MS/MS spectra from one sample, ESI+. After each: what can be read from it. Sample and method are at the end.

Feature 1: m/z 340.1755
80.0501 6 C5H6N+
88.0398 50 C3H6NO2+
95.0860 6 C7H11+
119.0858 1
140.0705 5 C7H10NO2+
141.0910 3 C8H13O2+
147.0804 2
166.0865 1
175.1118 10 C12H15O+
179.1066 4 C11H15O2+
200.0917 4 C9H14NO4+
202.1227 5 C13H16NO+
203.1067 20 C13H15O2+
207.1381 4 C13H19O2+
220.1334 3 C13H18NO2+
226.1439 1
230.1176 3 C14H16NO2+
235.1327 7 C14H19O3+
245.1169 2
248.1278 3 C14H18NO3+ (loss of C3H8O3)
262.1440 4 C15H20NO3+ (loss of C2H6O3)
280.1542 12 C15H22NO4+ (loss of C2H4O2)
290.1382 1
308.1479 1
322.0921 2
322.1270 3
322.1645 6
340.1749 100 precursor
Annotation: Likely formula C17H25NO6 ([M+H]+, ion C17H26NO6+). Retention time: 2.8 min.

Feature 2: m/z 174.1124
69.0706 2 C5H9+
79.0548 8 C6H7+ (loss of C2H9NO3)
93.0704 30
95.0860 2
97.0652 29 C6H9O+ (loss of C2H7NO2)
111.0807 34 C7H11O+ (loss of CH5NO2)
114.0552 1 C5H8NO2+ (loss of C3H8O)
121.0650 6 C8H9O+ (loss of 2 H2O + NH3)
139.0753 92 C8H11O2+ (loss of H2O + NH3)
157.0859 100 C8H13O3+ (loss of NH3)
174.1125 2 precursor
Annotation: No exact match. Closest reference: gamma-Octanolactone, CCCCC1CCC(=O)O1 ([M+NH4]+ 160.1332), shifted by +13.9793 (+O -H2). So [M+NH4]+ of C8H12O3. Reads as CH2 oxidized to a carbonyl. The scaffold is a hypothesis. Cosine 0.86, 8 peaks. Retention time: 2.9 min.

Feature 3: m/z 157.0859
55.0186 2
56.9655 3
67.0549 2
69.0706 5 C5H9+ (loss of C3H4O3)
74.9381 3
79.0548 32 C6H7+ (loss of C2H6O3)
81.0340 2
91.0547 2
92.9486 1
93.0703 74 C7H9+ (loss of CH2O2 + H2O)
95.0496 3
95.0860 5 C7H11+ (loss of CH2O3)
97.0652 76 C6H9O+ (loss of C2H4O2)
97.9917 2
111.0807 58 C7H11O+ (loss of CH2O2)
115.9643 13
121.0649 24 C8H9O+ (loss of 2 H2O)
125.0599 1
133.9747 4
139.0753 100 C8H11O2+ (loss of H2O)
157.0859 13 precursor
Annotation: Composition C8H13O3+; not identified further. Retention time: 2.9 min.

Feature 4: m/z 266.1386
97.0287 3
159.0676 4
162.0909 2
174.0912 3
176.1071 3
178.0862 3 C10H12NO2+ (loss of C4H8O2)
188.0699 3
188.1067 3 C12H14NO+ (loss of C2H6O3)
192.1017 5 C11H14NO2+ (loss of C3H6O2)
202.0859 2
202.1228 2
204.1020 2
206.0810 6 C11H12NO3+ (loss of C3H8O)
206.1177 6 C12H16NO2+ (loss of C2H4O2)
216.0076 27
216.1018 4 C13H14NO2+ (loss of CH6O2)
220.0966 10 C12H14NO3+ (loss of C2H6O)
220.1330 5 C13H18NO2+ (loss of CH2O2)
222.1127 3
230.1171 11 C14H16NO2+ (loss of 2 H2O)
234.0767 7
234.1123 17 C13H16NO3+ (loss of CH4O)
234.1486 2
248.0915 16
248.1279 72 C14H18NO3+ (loss of H2O)
248.1479 3
248.1642 4
266.1382 100 precursor
Annotation: Composition C14H20NO4+; not identified further. Retention time: 2.9 min.

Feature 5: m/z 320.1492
96.0810 1
102.0551 2 C4H8NO2+
110.0968 4 C7H12N+
126.0550 1
168.0654 2 C8H10NO3+
172.0604 2 C7H10NO4+
196.0600 1
202.1228 2 C13H16NO+
202.1586 2 C14H20N+
214.0706 2 C9H12NO5+
230.1173 1
230.1539 34 C15H20NO+ (loss of C2H2O4)
240.1379 2 C16H18NO+ (loss of CH4O4)
242.0661 1
248.1278 1 C14H18NO3+ (loss of C3H4O2)
256.1327 1
258.1488 16 C16H20NO2+ (loss of CH2O3)
260.1274 1
274.1058 1
276.1592 8 C16H22NO3+ (loss of CO2)
288.1234 2 C16H18NO4+ (loss of CH4O)
288.1591 1
302.0856 1
302.1362 3
302.1747 1
302.2107 1
303.1336 1
320.1487 100 precursor
Annotation: Composition C17H22NO5+; not identified further. Retention time: 2.8 min.

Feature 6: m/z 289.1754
69.0707 1
84.0450 26 C4H6NO+
86.0970 87 C5H12N+
98.0606 3
116.0708 3
129.0658 1
144.0655 13 C6H10NO3+
146.1175 100 C7H16NO2+
156.0656 2
183.1017 2
184.1335 2
197.1284 4
211.1443 6 C11H19N2O2+ (loss of C2H6O3)
212.1282 11 C11H18NO3+ (loss of C2H7NO2)
243.1130 1
245.1285 1
257.0558 2
257.1499 3
271.0710 5
271.1075 12
271.1651 9 C13H23N2O4+ (loss of H2O)
272.1490 16 C13H22NO5+ (loss of NH3)
289.1758 25 precursor
Annotation: Likely formula C13H24N2O5 ([M+H]+, ion C13H25N2O5+). Class: Carboxylic acids and derivatives. Retention time: 2.9 min.
Candidates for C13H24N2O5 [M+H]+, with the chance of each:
- COC(=O)C(N)CCC(=O)NC(CC(C)C)C(=O)OC (in silico), p=13%
- something else, p=87%

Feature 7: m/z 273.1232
83.0496 1 C5H7O+
109.0652 1 C7H9O+
153.0540 1 C8H9O3+
162.0913 3 C10H12NO+
165.0658 2 C8H9N2O2+
186.0913 2 C12H12NO+ (loss of C3H5NO2)
190.0864 1 C11H12NO2+ (loss of C4H5NO)
200.1068 2 C13H14NO+ (loss of C2H3NO2)
213.0909 3 C14H13O2+ (loss of CH4N2O)
213.1021 1 C13H13N2O+ (loss of C2H4O2)
213.1269 1
214.0862 3 C13H12NO2+ (loss of C2H5NO)
214.1101 2 C13H14N2O+•
227.0705 1 C14H11O3+ (loss of CH6N2)
227.1065 2
227.1179 2 C14H15N2O+ (loss of CH2O2)
227.1427 1
228.1018 5 C14H14NO2+ (loss of CH3NO)
231.1132 2 C13H15N2O2+ (loss of C2H2O)
237.1120 1
241.1217 1
245.1167 1
245.1292 2 C14H17N2O2+ (loss of CO)
255.1124 2 C15H15N2O2+ (loss of H2O)
255.1364 1
256.0963 2
259.1903 1
273.1233 100 precursor
Annotation: Likely formula C15H16N2O3 ([M+H]+, ion C15H17N2O3+). Retention time: 3.0 min.

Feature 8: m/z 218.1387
69.0705 3
84.0449 2
86.0969 3
87.0445 5 C4H7O2+
96.0812 7 C6H10N+
97.0652 2
112.0760 2
114.0916 100 C6H12NO+
115.0755 3
126.0550 5
128.0708 4
132.1020 24 C6H14NO2+ (loss of C4H6O2)
138.0552 6 C7H8NO2+ (loss of C3H12O2)
140.0708 2
144.0657 2
151.0755 2
158.0814 2
168.0657 3
173.0711 3
174.0547 2
182.0815 2
190.0867 2
199.9937 2
200.0920 2
200.1072 2
200.1281 40 C10H18NO3+ (loss of H2O)
200.1648 2
218.1389 28 precursor
Annotation: Composition C10H20NO4+; not identified further. Retention time: 2.7 min.

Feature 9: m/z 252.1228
107.0857 2
119.0730 3
120.0808 4
135.0802 3
146.0964 32 C10H12N+
150.0549 1
164.0702 2
174.0911 2
178.0859 2
185.0482 3
192.0653 2
192.1018 28 C11H14NO2+ (loss of C2H4O2)
203.0587 3
206.0807 3
206.1176 100 C12H16NO2+ (loss of CH2O2)
217.1900 9
217.2035 4
220.0601 2
220.0967 6 C12H14NO3+ (loss of CH4O)
220.1334 2
224.0911 2
229.0382 11
234.0761 5
234.0951 3
234.1119 9
234.1481 3
247.0486 4
252.1225 57 precursor
Annotation: Likely formula C13H17NO4 ([M+H]+, ion C13H18NO4+). Class: Carboxylic acids and derivatives. Retention time: 3.0 min.

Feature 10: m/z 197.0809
79.0548 17 C6H7+
93.0703 10 C7H9+
95.0496 16 C6H7O+
95.0861 14 C7H11+
105.0702 15 C8H9+ (loss of C2H4O4)
107.0495 13 C7H7O+ (loss of C3H6O3)
107.0859 20 C8H11+ (loss of C2H2O4)
109.0652 27 C7H9O+ (loss of C3H4O3)
119.0856 12 C9H11+ (loss of CH2O4)
123.0807 47 C8H11O+ (loss of C2H2O3)
133.0651 13 C9H9O+ (loss of CH2O2 + H2O)
133.1012 19
135.1169 25
137.0598 61 C8H9O2+ (loss of C2H4O2)
137.0960 22
138.0913 19
141.0545 12 C7H9O3+ (loss of C3H4O)
151.0753 100 C9H11O2+ (loss of CH2O2)
151.1116 10
161.0960 16
165.0660 35
165.0907 11
169.0496 20 C8H9O4+ (loss of C2H4)
169.0859 65 C9H13O3+ (loss of CO)
179.0702 40 C10H11O3+ (loss of H2O)
179.1066 66
180.1016 12
197.0804 50 precursor
Annotation: Composition C10H13O4+; not identified further. Retention time: 3.0 min.

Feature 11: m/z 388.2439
72.0814 23 C4H10N+
84.0450 6 C4H6NO+
86.0970 38 C5H12N+
116.0709 16 C5H10NO2+
144.0656 25 C6H10NO3+
158.0812 5 C7H12NO3+
159.0649 4
176.0917 100 C7H14NO4+
185.1649 37 C10H21N2O+
213.1597 13 C11H21N2O2+
275.1601 5 C12H23N2O5+
289.1758 4 C13H25N2O5+ (loss of C5H9NO)
353.1236 1
388.2476 12 precursor
Annotation: Likely formula C18H33N3O6 ([M+H]+, ion C18H34N3O6+). Class: Polypeptides. Retention time: 3.0 min.

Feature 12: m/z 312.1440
74.0243 10 C2H4NO2+
80.0500 4 C5H6N+
88.0398 6 C3H6NO2+
95.0860 8 C7H11+
119.0855 2 C9H11+
126.0550 5 C6H8NO2+
133.1013 4 C10H13+
141.0910 1
145.1013 2 C11H13+
147.1169 2 C11H15+
152.0704 4 C8H10NO2+
157.1010 2 C12H13+
161.0960 11 C11H13O+
173.0959 1 C12H13O+
175.1116 5 C12H15O+
191.1066 4 C12H15O2+
193.1223 11 C12H17O2+
198.0763 3 C9H12NO4+
202.1225 6 C13H16NO+
203.1065 5 C13H15O2+
220.1331 10 C13H18NO2+ (loss of C2H4O4)
230.1172 3 C14H16NO2+ (loss of CH6O4)
248.1277 13 C14H18NO3+ (loss of CH2O2 + H2O)
266.1384 57 C14H20NO4+ (loss of CH2O2)
276.1221 2
294.0972 3
294.1332 7
312.1436 100 precursor
Annotation: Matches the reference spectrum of 3-Pyrrolidineacetic acid, 2-carboxy-4-[(1Z,3E,5R)-5-carboxy-1-methyl-1,3-hexadien-1-yl]-, (2S,3S,4S)-. Formula C15H21NO6, ion [M+H]+, structure CC(=CC=CC(C)C(=O)O)C1CNC(C(=O)O)C1CC(=O)O. Compound class: Carboxylic acids and derivatives. Retention time: 3.1 min.

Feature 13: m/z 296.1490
74.0244 3 C2H4NO2+
83.0497 2 C5H7O+
111.0445 2 C6H7O2+
132.0807 2 C9H10N+
149.0962 5 C10H13O+
160.0759 4 C10H10NO+
165.0911 6 C10H13O2+
190.1226 3 C12H16NO+
191.1067 3 C12H15O2+
192.1019 8 C11H14NO2+
208.1333 4 C12H18NO2+ (loss of C3H4O3)
217.8202 4
218.1171 2 C13H16NO2+ (loss of C2H6O3)
222.1124 2 C12H16NO3+ (loss of C3H6O2)
223.1333 2 C13H19O3+ (loss of C2H3NO2)
229.0709 1
232.0969 2 C13H14NO3+ (loss of C2H8O2)
232.1332 3 C14H18NO2+ (loss of CH2O2 + H2O)
238.1075 4 C12H16NO4+ (loss of C3H6O)
250.1072 2 C13H16NO4+ (loss of C2H6O)
250.1298 3
250.1435 20 C14H20NO3+ (loss of CH2O2)
254.1386 4 C13H20NO4+ (loss of C2H2O)
264.1228 6 C14H18NO4+ (loss of CH4O)
272.9834 2
278.1017 4
278.1376 4
296.1489 100 precursor
Annotation: Likely formula C15H21NO5 ([M+H]+, ion C15H22NO5+). Retention time: 3.0 min.

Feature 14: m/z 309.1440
84.0450 15 C4H6NO+
86.0968 3 C5H12N+
102.0552 3 C4H8NO2+
110.0602 3 C6H8NO+
120.0810 37 C8H10N+
122.0600 3 C7H8NO+
163.0750 4 C10H11O2+
180.1019 39 C10H14NO2+
186.0909 4 C12H12NO+
230.1175 3 C14H16NO2+ (loss of CH5NO3)
231.1127 36 C13H15N2O2+ (loss of C2H6O3)
246.1122 4 C14H16NO3+ (loss of CH5NO2)
247.1443 10 C14H19N2O2+ (loss of CH2O3)
249.1236 4 C13H17N2O3+ (loss of C2H4O2)
259.1081 5 C14H15N2O3+ (loss of CH6O2)
263.1030 5 C13H15N2O4+ (loss of C2H6O)
263.1389 6 C14H19N2O3+ (loss of CH2O2)
264.1231 6 C14H18NO4+ (loss of CH3NO)
265.1547 7 C14H21N2O3+ (loss of CO2)
273.1241 5 C15H17N2O3+ (loss of 2 H2O)
277.0813 3
277.1182 7 C14H17N2O4+ (loss of CH4O)
277.1545 4
291.0982 11
291.1338 40 C15H19N2O4+ (loss of H2O)
291.1722 6
292.1176 6 C15H18NO5+ (loss of NH3)
309.1444 100 precursor
Annotation: Composition C15H21N2O5+; not identified further. Class: Carboxylic acids and derivatives. Retention time: 2.7 min.

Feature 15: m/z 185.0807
55.0186 10 C3H3O+
79.0549 20 C6H7+
83.0497 5 C5H7O+
84.9603 18
85.0290 37 C4H5O2+
93.0704 17 C7H9+ (loss of C2H4O4)
97.0653 6 C6H9O+ (loss of C3H4O3)
102.9707 5
107.0495 36 C7H7O+ (loss of C2H6O3)
111.0444 4
111.0807 4 C7H11O+ (loss of C2H2O3)
114.9566 6
116.9722 8
117.9800 18
121.0650 100 C8H9O+ (loss of CH2O2 + H2O)
125.0599 21 C7H9O2+ (loss of C2H4O2)
125.0963 5
132.9669 6
135.0441 4
139.0754 26 C8H11O2+ (loss of CH2O2)
143.0703 4
143.9970 9
149.0598 93 C9H9O2+ (loss of 2 H2O)
153.0545 4 C8H9O3+ (loss of CH4O)
161.9695 9
167.0274 10
167.0703 21 C9H11O3+ (loss of H2O)
185.0810 41 precursor
Annotation: Composition C9H13O4+; not identified further. Retention time: 2.8 min.

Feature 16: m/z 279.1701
72.0814 100 C4H10N+
86.0969 2
120.0810 15 C8H10N+
219.1015 1
219.1124 2
220.8977 2
220.9145 1
233.1279 2
247.1072 3
247.1446 3
261.0869 1
261.1236 7
261.1591 1
262.1067 1
279.1699 36 precursor
Annotation: Likely formula C15H22N2O3 ([M+H]+, ion C15H23N2O3+). Class: Carboxylic acids and derivatives. Retention time: 2.8 min.

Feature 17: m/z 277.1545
70.0658 11 C4H8N+
120.0810 35 C8H10N+
130.0864 100 C6H12NO2+
216.0004 5
217.0974 1
231.1132 1
245.0921 3
245.1286 2
259.1078 2
277.1544 32 precursor
Annotation: Composition C15H21N2O3+; not identified further. Class: Carboxylic acids and derivatives. Retention time: 3.0 min.

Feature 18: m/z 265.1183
121.1012 2 C9H13+
139.1116 2 C9H15O+
159.0804 1 C11H11O+
174.0787 4 C10H10N2O+•
175.0864 2 C10H11N2O+ (loss of C3H6O3)
176.1066 1 C11H14NO+ (loss of C2H3NO3)
187.1117 1
191.1177 3 C11H15N2O+ (loss of C2H2O3)
192.1017 2 C11H14NO2+ (loss of C2H3NO2)
201.1018 2 C12H13N2O+ (loss of CH2O2 + H2O)
202.0858 2 C12H12NO2+ (loss of CH5NO2)
203.1178 8 C12H15N2O+ (loss of CH2O3)
205.0857 2 C12H13O3+ (loss of CH4N2O)
205.0971 2 C11H13N2O2+ (loss of C2H4O2)
215.8150 7
215.8284 5
219.0649 1
219.1016 2
219.1124 8 C12H15N2O2+ (loss of CH2O2)
220.0965 2 C12H14NO3+ (loss of CH3NO)
220.1329 2
233.0918 2 C12H13N2O3+ (loss of CH4O)
237.1232 22 C12H17N2O3+ (loss of CO)
247.1077 33 C13H15N2O3+ (loss of H2O)
247.1444 2
248.0916 3 C13H14NO4+ (loss of NH3)
248.1277 1
265.1181 100 precursor
Annotation: Composition C13H17N2O4+; not identified further. Retention time: 3.0 min.

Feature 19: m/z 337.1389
122.0547 7
164.0705 5 C9H10NO2+
182.0810 3 C9H12NO3+
220.9200 6
231.1009 3
234.1124 3 C13H16NO3+
246.1124 3 C14H16NO3+ (loss of C2H5NO3)
247.1443 3 C14H19N2O2+ (loss of C2H2O4)
259.1078 4 C14H15N2O3+ (loss of C2H6O3)
261.1232 4 C14H17N2O3+ (loss of C2H4O3)
263.1394 3 C14H19N2O3+ (loss of C2H2O3)
273.1118 4
273.1246 3 C15H17N2O3+ (loss of CH2O2 + H2O)
274.1072 4 C15H16NO4+ (loss of CH5NO2)
275.1387 5 C15H19N2O3+ (loss of CH2O3)
277.1188 7 C14H17N2O4+ (loss of C2H4O2)
287.1027 4 C15H15N2O4+ (loss of CH6O2)
291.1341 10 C15H19N2O4+ (loss of CH2O2)
292.1178 5 C15H18NO5+ (loss of CH3NO)
293.1493 5 C15H21N2O4+ (loss of CO2)
301.1181 4 C16H17N2O4+ (loss of 2 H2O)
305.1130 12 C15H17N2O5+ (loss of CH4O)
305.1492 5
319.0923 6
319.1302 24 C16H19N2O5+ (loss of H2O)
319.1676 5
320.1129 6 C16H18NO6+ (loss of NH3)
337.1396 100 precursor
Annotation: Ion formula probably C16H21N2O6+. Retention time: 3.0 min.

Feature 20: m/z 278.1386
84.0450 5 C4H6NO+
86.0970 4 C5H12N+
126.0550 10 C6H8NO2+
154.0497 3 C7H8NO3+
164.0740 2
165.0771 2
172.0604 2
196.0604 2
213.9230 3
214.0704 4
218.1176 6 C13H16NO2+ (loss of C2H4O2)
220.8979 4
220.9145 2
220.9264 2
228.1019 3 C14H14NO2+ (loss of CH6O2)
231.9951 23
232.0968 3 C13H14NO3+ (loss of C2H6O)
234.1490 2
246.0751 2
246.1124 65 C14H16NO3+ (loss of CH4O)
246.1338 3
250.0056 16
255.0108 6
260.0910 4
260.1124 2
260.1267 9
260.1644 3
278.1380 100 precursor
Annotation: Composition C15H20NO4+; not identified further. Retention time: 2.7 min.

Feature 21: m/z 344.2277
73.0654 1
87.0445 2
89.0602 100 C4H9O2+ from *CCOCCO
107.0707 1
124.0351 1
130.0866 1
133.0860 74 C6H13O3+ from *CCOCCOCCO
177.1121 19 C8H17O4+ from *CCOCCOCCOCCO
195.1234 1
221.1379 4
239.1487 4 C10H23O6+ from *OCCOCCOCCOCCOCCO
270.1702 1
283.1748 4
327.2011 77 C14H31O8+ (loss of NH3)
344.2239 13
Annotation: heptaethylene glycol, OCCOCCOCCOCCOCCOCCOCCO; C14H30O8, [M+NH4]+. No standard was run. Class: Organooxygen compounds. Retention time: 3.0 min.
Candidates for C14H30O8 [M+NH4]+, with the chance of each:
- heptaethylene glycol, OCCOCCOCCOCCOCCOCCOCCO, p=96%
- something else, p=4%

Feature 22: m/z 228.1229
74.0243 3 C2H4NO2+
80.0501 4 C5H6N+
88.0398 2
95.0860 10 C7H11+
105.9351 2
108.0813 2
112.0396 2
122.0966 76 C8H12N+
123.0807 5 C8H11O+
128.9508 3
140.0706 2
141.0005 2
146.9613 2
150.0913 6 C9H12NO+ (loss of C2H6O3)
154.0863 7 C8H12NO2+ (loss of C3H6O2)
163.9402 8
168.1019 4 C9H14NO2+ (loss of C2H4O2)
170.0270 2
181.9508 5
182.1176 79 C10H16NO2+ (loss of CH2O2)
184.0868 2
186.9562 4
196.0968 5 C10H14NO3+ (loss of CH4O)
204.9670 2
210.0761 2
210.1124 3
216.1277 6
228.1230 100 precursor
Annotation: Likely formula C11H17NO4 ([M+H]+, ion C11H18NO4+). Class: Carboxylic acids and derivatives. Retention time: 2.7 min.
Candidates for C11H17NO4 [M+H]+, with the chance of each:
- C=C(C)C1CNC(C(=O)O)C1CC(=O)OC (in silico), p=15%
- something else, p=85%

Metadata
Organism listed for the study: Synechococcus and Environmental
Instrument: Q-Exactive HF
Preparation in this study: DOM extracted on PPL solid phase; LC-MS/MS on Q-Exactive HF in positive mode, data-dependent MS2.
Method: Q-Exactive HF, positive mode, MS2
Data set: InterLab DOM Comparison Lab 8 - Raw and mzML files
